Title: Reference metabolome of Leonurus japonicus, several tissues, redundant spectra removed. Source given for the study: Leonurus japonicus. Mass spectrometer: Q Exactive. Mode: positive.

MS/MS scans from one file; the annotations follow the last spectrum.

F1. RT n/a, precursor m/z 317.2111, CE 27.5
95.0497; 100 [C6H7O+] | 81.0342; 70 [C5H5O+] | 105.0703; 48 [C8H9+] | 317.2109; 46 [C20H29O3+ (precursor)] | 123.1170; 43 [C9H15+] | 67.0550; 41 [C5H7+] |
81.0705; 39 [C6H9+] | 119.0858; 37 [C9H11+] | 91.0548; 33 [C7H7+] | 95.0860; 28 [C7H11+] | 133.1012; 26 [C10H13+] | 147.1168; 25 [C11H15+] |
109.1016; 23 [C8H13+] | 107.0859; 20 [C8H11+] | 93.0704; 19 [C7H9+] | 109.0652; 19 [C7H9O+] | 299.2007; 17 [C20H27O2+ (H2O lost)] | 79.0549; 17 [C6H7+] |
161.1326; 17 [C12H17+] | 69.0707; 16 [C5H9+] | 121.1015; 15 [C9H13+] | 57.0344; 15 [C3H5O+]
F2. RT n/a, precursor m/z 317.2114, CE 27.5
95.0496; 100 [C6H7O+] | 81.0342; 69 [C5H5O+] | 123.0442; 24 [C7H7O2+] | 317.2110; 21 [C20H29O3+ (precursor)] | 67.0550; 19 [C5H7+] | 123.1170; 16 [C9H15+] |
256.2636; 15 | 121.1013; 15 [C9H13+] | 161.1324; 11 [C12H17+] | 88.0761; 10 | 70.0660; 8 | 147.0803; 8 [C10H11O+] |
133.1011; 8 [C10H13+] | 57.0345; 7 [C3H5O+] | 137.0960; 7 [C9H13O+] | 132.1020; 7 | 227.1425; 6 [C16H19O+ (C4H10O2 lost)] | 119.0856; 6 [C9H11+] |
81.0705; 5 [C6H9+] | 299.2001; 5 [C20H27O2+ (H2O lost)] | 145.0651; 5 [C10H9O+] | 141.0549; 5 [C7H9O3+]
F3. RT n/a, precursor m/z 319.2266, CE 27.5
81.0705; 100 [C6H9+] | 319.2264; 73 [C20H31O3+ (precursor)] | 301.2160; 65 [C20H29O2+ (H2O lost)] | 119.0857; 42 [C9H11+] | 93.0704; 28 [C7H9+] | 79.0549; 27 [C6H7+] |
133.1012; 27 [C10H13+] | 107.0858; 27 [C8H11+] | 95.0860; 26 [C7H11+] | 121.1012; 25 [C9H13+] | 159.1168; 24 [C12H15+] | 191.1431; 23 [C13H19O+] |
145.1010; 23 [C11H13+] | 85.0654; 21 [C5H9O+] | 105.0702; 21 [C8H9+] | 205.1221; 21 [C13H17O2+] | 109.1015; 20 [C8H13+] | 69.0707; 20 [C5H9+] |
173.1326; 20 [C13H17+] | 175.1482; 19 [C13H19+] | 283.2053; 19 [C20H27O+ (2 H2O lost)] | 203.1430; 18 [C14H19O+]
F4. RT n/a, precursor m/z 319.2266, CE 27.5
121.1014; 100 [C9H13+] | 83.0498; 98 [C5H7O+] | 97.0653; 68 [C6H9O+] | 79.0550; 38 [C6H7+] | 125.0599; 32 [C7H9O2+] | 81.0704; 25 [C6H9+] |
95.0495; 25 [C6H7O+] | 57.0343; 24 [C3H5O+] | 105.0704; 22 [C8H9+] | 193.1588; 22 [C13H21O+] | 107.0859; 21 [C8H11+] | 229.1588; 20 [C16H21O+ (C4H10O2 lost)] |
301.2168; 20 [C20H29O2+ (H2O lost)] | 133.1011; 20 [C10H13+] | 69.0706; 19 [C5H9+] | 159.1172; 19 [C12H15+] | 175.1482; 19 [C13H19+] | 95.0860; 18 [C7H11+] |
249.1849; 17 [C16H25O2+ (C4H6O lost)] | 171.1162; 16 [C13H15+] | 319.2263; 16 [C20H31O3+ (precursor)] | 201.1639; 16 [C15H21+]
F5. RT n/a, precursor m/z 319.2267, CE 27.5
121.1014; 100 [C9H13+] | 97.0653; 83 [C6H9O+] | 79.0549; 41 [C6H7+] | 125.0597; 38 [C7H9O2+] | 193.1586; 27 [C13H21O+] | 175.1483; 24 [C13H19+] |
95.0496; 24 [C6H7O+] | 257.2666; 22 | 105.0703; 20 [C8H9+] | 81.0706; 19 [C6H9+] | 57.0344; 18 [C3H5O+] | 133.1012; 17 [C10H13+] |
69.0707; 16 [C5H9+] | 119.0859; 16 [C9H11+] | 123.0805; 15 [C8H11O+] | 159.1167; 14 [C12H15+] | 95.0861; 14 [C7H11+] | 88.0762; 14 |
107.0859; 14 [C8H11+] | 93.0702; 13 [C7H9+] | 201.1639; 13 [C15H21+] | 107.0493; 13 [C7H7O+]
F6. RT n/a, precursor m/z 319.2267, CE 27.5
81.0705; 100 [C6H9+] | 319.2264; 64 [C20H31O3+ (precursor)] | 301.2158; 52 [C20H29O2+ (H2O lost)] | 191.1429; 40 [C13H19O+] | 119.0858; 33 [C9H11+] | 79.0549; 33 [C6H7+] |
107.0858; 32 [C8H11+] | 121.1013; 31 [C9H13+] | 205.1225; 30 [C13H17O2+] | 163.1116; 28 [C11H15O+] | 133.1012; 27 [C10H13+] | 93.0704; 27 [C7H9+] |
175.1481; 25 [C13H19+] | 145.1013; 25 [C11H13+] | 105.0702; 23 [C8H9+] | 95.0860; 22 [C7H11+] | 109.1015; 22 [C8H13+] | 139.1117; 22 [C9H15O+] |
137.0959; 21 [C9H13O+] | 289.2163; 20 [C19H29O2+ (CH2O lost)] | 69.0707; 20 [C5H9+] | 193.1588; 20 [C13H21O+]
F7. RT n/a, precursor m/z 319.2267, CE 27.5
271.2055; 100 [C19H27O+ (CH4O2 lost)] | 319.2265; 82 [C20H31O3+ (precursor)] | 81.0705; 79 [C6H9+] | 189.1273; 76 [C13H17O+] | 289.2161; 66 [C19H29O2+ (CH2O lost)] | 105.0703; 56 [C8H9+] |
159.1169; 55 [C12H15+] | 119.0857; 50 [C9H11+] | 301.2158; 48 [C20H29O2+ (H2O lost)] | 147.1167; 44 [C11H15+] | 173.1324; 42 [C13H17+] | 131.0856; 42 [C10H11+] |
161.1327; 42 [C12H17+] | 95.0860; 40 [C7H11+] | 93.0704; 39 [C7H9+] | 107.0859; 39 [C8H11+] | 145.1011; 38 [C11H13+] | 253.1954; 38 [C19H25+ (CH6O3 lost)] |
133.1013; 34 [C10H13+] | 79.0550; 33 [C6H7+] | 147.0804; 30 [C10H11O+] | 143.0855; 29 [C11H11+]
F8. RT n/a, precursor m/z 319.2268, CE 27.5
193.1587; 100 [C13H21O+] | 133.1012; 45 [C10H13+] | 119.0857; 43 [C9H11+] | 135.1168; 40 [C10H15+] | 167.1067; 33 [C10H15O2+] | 121.1013; 33 [C9H13+] |
221.1535; 33 [C14H21O2+ (C6H10O lost)] | 95.0860; 31 [C7H11+] | 107.0858; 30 [C8H11+] | 93.0704; 27 [C7H9+] | 81.0706; 25 [C6H9+] | 175.1481; 25 [C13H19+] |
147.1168; 24 [C11H15+] | 105.0702; 19 [C8H9+] | 109.1015; 18 [C8H13+] | 69.0706; 17 [C5H9+] | 97.0652; 17 [C6H9O+] | 137.0961; 14 [C9H13O+] |
123.0806; 13 [C8H11O+] | 69.0343; 12 [C4H5O+] | 203.1430; 12 [C14H19O+] | 161.1326; 12 [C12H17+]
F9. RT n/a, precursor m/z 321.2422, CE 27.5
81.0705; 100 [C6H9+] | 121.1013; 48 [C9H13+] | 303.2313; 35 | 79.0548; 33 [C6H7+] | 205.1585; 31 [C14H21O+] | 321.2416; 23 [C20H33O3+ (precursor)] |
119.0857; 23 [C9H11+] | 135.0803; 20 [C9H11O+] | 107.0859; 19 [C8H11+] | 123.1169; 19 [C9H15+] | 95.0859; 17 [C7H11+] | 133.1011; 16 [C10H13+] |
193.1585; 15 [C13H21O+] | 69.0706; 15 [C5H9+] | 285.2209; 15 [C20H29O+ (2 H2O lost)] | 93.0703; 15 [C7H9+] | 145.1011; 14 [C11H13+] | 105.0701; 14 [C8H9+] |
97.0652; 13 [C6H9O+] | 175.1479; 13 [C13H19+] | 217.1588; 13 [C15H21O+] | 187.1479; 13 [C14H19+]
F10. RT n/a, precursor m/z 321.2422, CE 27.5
321.2422; 100 [C20H33O3+ (precursor)] | 123.0806; 59 [C8H11O+] | 179.1430; 25 [C12H19O+] | 55.0551; 18 [C4H7+] | 81.0705; 17 [C6H9+] | 265.1799; 17 [C16H25O3+ (C4H8 lost)] |
79.0549; 17 [C6H7+] | 107.0859; 16 [C8H11+] | 95.0859; 15 [C7H11+] | 109.0650; 14 [C7H9O+] | 67.0549; 13 [C5H7+] | 93.0704; 13 [C7H9+] |
149.0961; 12 [C10H13O+] | 69.0707; 12 [C5H9+] | 275.1999; 10 | 97.1018; 9 [C7H13+] | 105.0702; 9 [C8H9+] | 125.0963; 9 [C8H13O+] |
135.0806; 9 [C9H11O+] | 291.2314; 8 [C19H31O2+ (CH2O lost)] | 91.0547; 8 [C7H7+] | 109.1014; 8 [C8H13+]
F11. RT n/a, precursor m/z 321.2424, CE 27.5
81.0706; 100 [C6H9+] | 193.1588; 59 [C13H21O+] | 119.0858; 59 [C9H11+] | 303.2315; 57 [C20H31O2+ (H2O lost)] | 133.1013; 51 [C10H13+] | 121.1014; 49 [C9H13+] |
107.0859; 48 [C8H11+] | 165.1276; 46 [C11H17O+] | 95.0861; 42 [C7H11+] | 109.1015; 39 [C8H13+] | 151.1117; 38 [C10H15O+] | 93.0704; 35 [C7H9+] |
321.2421; 33 [C20H33O3+ (precursor)] | 147.1169; 32 [C11H15+] | 105.0703; 32 [C8H9+] | 139.1119; 30 [C9H15O+] | 79.0549; 29 [C6H7+] | 159.1170; 28 [C12H15+] |
135.1168; 27 [C10H15+] | 97.0652; 26 [C6H9O+] | 123.1169; 26 [C9H15+] | 85.0654; 25 [C5H9O+]
F12. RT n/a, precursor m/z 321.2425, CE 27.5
81.0705; 100 [C6H9+] | 321.2422; 46 [C20H33O3+ (precursor)] | 79.0549; 29 [C6H7+] | 303.2316; 22 [C20H31O2+ (H2O lost)] | 233.1536; 18 [C15H21O2+ (C5H12O lost)] | 215.1431; 17 |
285.2212; 15 [C20H29O+ (2 H2O lost)] | 123.1170; 13 [C9H15+] | 97.0653; 12 [C6H9O+] | 99.0809; 11 [C6H11O+] | 83.0862; 9 [C6H11+] | 203.1429; 9 [C14H19O+] |
69.0707; 8 [C5H9+] | 95.0860; 8 [C7H11+] | 107.0859; 8 [C8H11+] | 85.0654; 7 [C5H9O+] | 109.0651; 7 [C7H9O+] | 55.0551; 7 [C4H7+] |
67.0550; 7 [C5H7+] | 121.1014; 6 [C9H13+] | 93.0704; 6 [C7H9+] | 197.1325; 6
F13. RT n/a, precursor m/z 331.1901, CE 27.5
95.0497; 100 [C6H7O+] | 81.0341; 87 [C5H5O+] | 109.1015; 42 [C8H13+] | 191.1428; 41 [C13H19O+] | 209.1535; 39 [C13H21O2+] | 67.0550; 36 [C5H7+] |
151.1118; 33 [C10H15O+] | 331.1901; 21 [C20H27O4+ (precursor)] | 179.1067; 19 [C11H15O2+] | 109.0651; 19 [C7H9O+] | 57.0343; 18 [C3H5O+] | 173.1324; 17 [C13H17+] |
69.0707; 17 [C5H9+] | 107.0858; 16 [C8H11+] | 313.1794; 14 [C20H25O3+ (H2O lost)] | 105.0703; 12 [C8H9+] | 123.0445; 12 [C7H7O2+] | 93.0705; 12 [C7H9+] |
133.1015; 12 [C10H13+] | 95.0858; 11 [C7H11+] | 145.1009; 11 [C11H13+] | 81.0705; 10 [C6H9+]
F14. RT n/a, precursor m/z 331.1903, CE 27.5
95.0496; 100 [C6H7O+] | 81.0342; 83 [C5H5O+] | 98.9847; 70 | 191.1431; 59 [C13H19O+] | 173.1326; 32 [C13H17+] | 133.1012; 30 [C10H13+] |
67.0550; 29 [C5H7+] | 331.1898; 26 [C20H27O4+ (precursor)] | 313.1794; 20 [C20H25O3+ (H2O lost)] | 137.0962; 19 [C9H13O+] | 119.0859; 15 [C9H11+] | 57.0343; 14 [C3H5O+] |
105.0702; 14 [C8H9+] | 123.0441; 14 [C7H7O2+] | 179.1062; 14 [C11H15O2+] | 131.0859; 13 [C10H11+] | 135.0807; 13 [C9H11O+] | 107.0859; 13 [C8H11+] |
83.0498; 13 [C5H7O+] | 161.0960; 12 [C11H13O+] | 145.1010; 11 [C11H13+] | 209.1535; 11 [C13H21O2+]
F15. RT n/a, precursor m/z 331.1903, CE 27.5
95.0497; 100 [C6H7O+] | 81.0341; 87 [C5H5O+] | 209.1534; 56 [C13H21O2+] | 191.1431; 50 [C13H19O+] | 109.1015; 40 [C8H13+] | 331.1902; 38 [C20H27O4+ (precursor)] |
67.0550; 32 [C5H7+] | 151.1117; 31 [C10H15O+] | 179.1066; 25 [C11H15O2+] | 57.0344; 22 [C3H5O+] | 313.1799; 21 [C20H25O3+ (H2O lost)] | 173.1326; 21 [C13H17+] |
109.0652; 17 [C7H9O+] | 107.0861; 14 [C8H11+] | 81.0706; 14 [C6H9+] | 98.9847; 13 | 95.0860; 13 [C7H11+] | 123.0442; 12 [C7H7O2+] |
69.0706; 11 [C5H9+] | 145.1013; 11 [C11H13+] | 105.0704; 11 [C8H9+] | 133.1011; 11 [C10H13+]
F16. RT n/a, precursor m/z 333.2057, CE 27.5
95.0496; 100 [C6H7O+] | 81.0341; 81 [C5H5O+] | 121.1014; 66 [C9H13+] | 333.2054; 52 [C20H29O4+ (precursor)] | 163.1117; 43 [C11H15O+] | 67.0550; 31 [C5H7+] |
297.1839; 31 | 105.0701; 29 [C8H9+] | 57.0343; 28 [C3H5O+] | 133.1015; 26 [C10H13+] | 315.1946; 25 | 119.0857; 25 [C9H11+] |
88.0762; 24 | 107.0861; 23 [C8H11+] | 242.2472; 23 | 109.0652; 22 [C7H9O+] | 135.1169; 21 [C10H15+] | 193.1588; 20 [C13H21O+] |
93.0703; 20 [C7H9+] | 145.1011; 19 [C11H13+] | 175.1479; 19 [C13H19+] | 95.0861; 18 [C7H11+]
F17. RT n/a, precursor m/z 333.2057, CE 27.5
95.0496; 100 [C6H7O+] | 81.0341; 67 [C5H5O+] | 121.1012; 67 [C9H13+] | 333.2057; 55 [C20H29O4+ (precursor)] | 163.1116; 51 [C11H15O+] | 297.1841; 30 |
119.0858; 27 [C9H11+] | 175.1484; 26 [C13H19+] | 315.1950; 25 [C20H27O3+ (H2O lost)] | 107.0859; 25 [C8H11+] | 105.0702; 25 [C8H9+] | 57.0344; 24 [C3H5O+] |
109.0652; 24 [C7H9O+] | 67.0551; 23 [C5H7+] | 193.1590; 22 [C13H21O+] | 145.1010; 21 [C11H13+] | 93.0705; 20 [C7H9+] | 133.1013; 20 [C10H13+] |
123.0805; 19 [C8H11O+] | 145.0647; 17 [C10H9O+] | 95.0860; 16 [C7H11+] | 147.0805; 14 [C10H11O+]
F18. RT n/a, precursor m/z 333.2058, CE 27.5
95.0497; 100 [C6H7O+] | 81.0342; 86 [C5H5O+] | 121.1013; 61 [C9H13+] | 333.2057; 56 [C20H29O4+ (precursor)] | 163.1118; 49 [C11H15O+] | 297.1848; 37 [C20H25O2+ (2 H2O lost)] |
67.0550; 32 [C5H7+] | 315.1954; 32 [C20H27O3+ (H2O lost)] | 107.0856; 28 [C8H11+] | 105.0704; 26 [C8H9+] | 109.0649; 25 [C7H9O+] | 175.1483; 25 [C13H19+] |
57.0343; 25 [C3H5O+] | 193.1587; 24 [C13H21O+] | 93.0705; 23 [C7H9+] | 119.0858; 22 [C9H11+] | 123.0805; 21 [C8H11O+] | 133.1011; 19 [C10H13+] |
145.1011; 19 [C11H13+] | 135.1171; 19 [C10H15+] | 145.0646; 18 [C10H9O+] | 121.0648; 15 [C8H9O+]
F19. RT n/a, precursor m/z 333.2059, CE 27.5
333.2055; 100 [C20H29O4+ (precursor)] | 81.0341; 98 [C5H5O+] | 95.0496; 92 [C6H7O+] | 121.1014; 40 [C9H13+] | 297.1849; 34 [C20H25O2+ (2 H2O lost)] | 163.1116; 31 [C11H15O+] |
67.0550; 31 [C5H7+] | 57.0344; 30 [C3H5O+] | 315.1949; 27 [C20H27O3+ (H2O lost)] | 133.1014; 26 [C10H13+] | 119.0858; 23 [C9H11+] | 105.0703; 22 [C8H9+] |
145.0646; 21 [C10H9O+] | 93.0704; 20 [C7H9+] | 109.0651; 19 [C7H9O+] | 107.0859; 18 [C8H11+] | 159.1165; 18 [C12H15+] | 123.0807; 16 [C8H11O+] |
145.1010; 15 [C11H13+] | 175.1485; 15 [C13H19+] | 69.0706; 14 [C5H9+] | 193.1585; 14 [C13H21O+]
F20. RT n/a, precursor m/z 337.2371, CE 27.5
81.0705; 100 [C6H9+] | 121.1013; 47 [C9H13+] | 319.2262; 46 [C20H31O3+ (H2O lost)] | 301.2157; 36 [C20H29O2+ (2 H2O lost)] | 205.1222; 33 [C13H17O2+] | 79.0548; 30 [C6H7+] |
191.1429; 30 [C13H19O+] | 119.0856; 27 [C9H11+] | 337.2364; 26 [C20H33O4+ (precursor)] | 175.1481; 23 [C13H19+] | 133.1012; 22 [C10H13+] | 107.0858; 20 [C8H11+] |
220.1456; 20 [C14H20O2+•] | 125.0961; 19 [C8H13O+] | 95.0860; 18 [C7H11+] | 105.0702; 17 [C8H9+] | 289.2161; 17 [C19H29O2+ (CH4O2 lost)] | 85.0653; 16 [C5H9O+] |
215.1428; 16 | 173.1324; 16 [C13H17+] | 159.1167; 16 [C12H15+] | 57.0343; 16 [C3H5O+]

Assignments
F1 (317.2111): C20H29O3+; most likely C20H28O3 as [M+H]+. No structure assigned.
F2 (317.2114): The ion is C20H29O3+.
F3 (319.2266): The ion is C20H31O3+.
F4 (319.2266): The ion is C20H31O3+.
F5 (319.2267): The ion is C20H31O3+.
F6 (319.2267): The ion is C20H31O3+.
F7 (319.2267): The ion is C20H31O3+.
F8 (319.2268): The ion is C20H31O3+.
F9 (321.2422): C20H33O3+; most likely C20H32O3 as [M+H]+. No structure assigned.
F10 (321.2422): The ion is C20H33O3+.
F11 (321.2424): The ion is C20H33O3+.
F12 (321.2425): C20H33O3+; most likely C20H32O3 as [M+H]+. No structure assigned.
Candidates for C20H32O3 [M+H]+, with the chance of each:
0.07 Grindelic acid, CC1=CCC2C(C)(C)CCCC2(C)C12CCC(C)(CC(=O)O)O2
0.05 CC1=C(CCC(C)CC(=O)O)C2(C)CCCC(C)(C)C2CC1=O
0.88 not listed
F13 (331.1901): The ion is C20H27O4+.
F14 (331.1903): The ion is C20H27O4+.
F15 (331.1903): The ion is C20H27O4+.
F16 (333.2057): The ion is C20H29O4+.
F17 (333.2057): C20H29O4+; most likely C20H28O4 as [M+H]+. No structure assigned.
Candidates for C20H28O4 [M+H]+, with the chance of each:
0.49 Marrubiin, CC1CC2OC(=O)C3(C)CCCC(C)(C23)C1(O)CCc1ccoc1
0.06 CC1CC(O)C2(C)C(C(=O)O)=CCCC2C1(C)CCc1ccoc1
0.04 CC1CCC2(CO)C(C(=O)O)=CCCC2C1(C)CCc1ccoc1
0.41 not listed
F18 (333.2058): C20H29O4+; most likely C20H28O4 as [M+H]+. No structure assigned.
Candidates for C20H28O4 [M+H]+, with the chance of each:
0.49 Marrubiin, CC1CC2OC(=O)C3(C)CCCC(C)(C23)C1(O)CCc1ccoc1
0.06 CC1CC(O)C2(C)C(C(=O)O)=CCCC2C1(C)CCc1ccoc1
0.04 CC1CCC2(CO)C(C(=O)O)=CCCC2C1(C)CCc1ccoc1
0.41 not listed
F19 (333.2059): C20H29O4+; most likely C20H28O4 as [M+H]+. No structure assigned.
Candidates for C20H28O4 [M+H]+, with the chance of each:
0.49 Marrubiin, CC1CC2OC(=O)C3(C)CCCC(C)(C23)C1(O)CCc1ccoc1
0.06 CC1CC(O)C2(C)C(C(=O)O)=CCCC2C1(C)CCc1ccoc1
0.04 CC1CCC2(CO)C(C(=O)O)=CCCC2C1(C)CCc1ccoc1
0.41 not listed
F20 (337.2371): The ion is C20H33O4+.
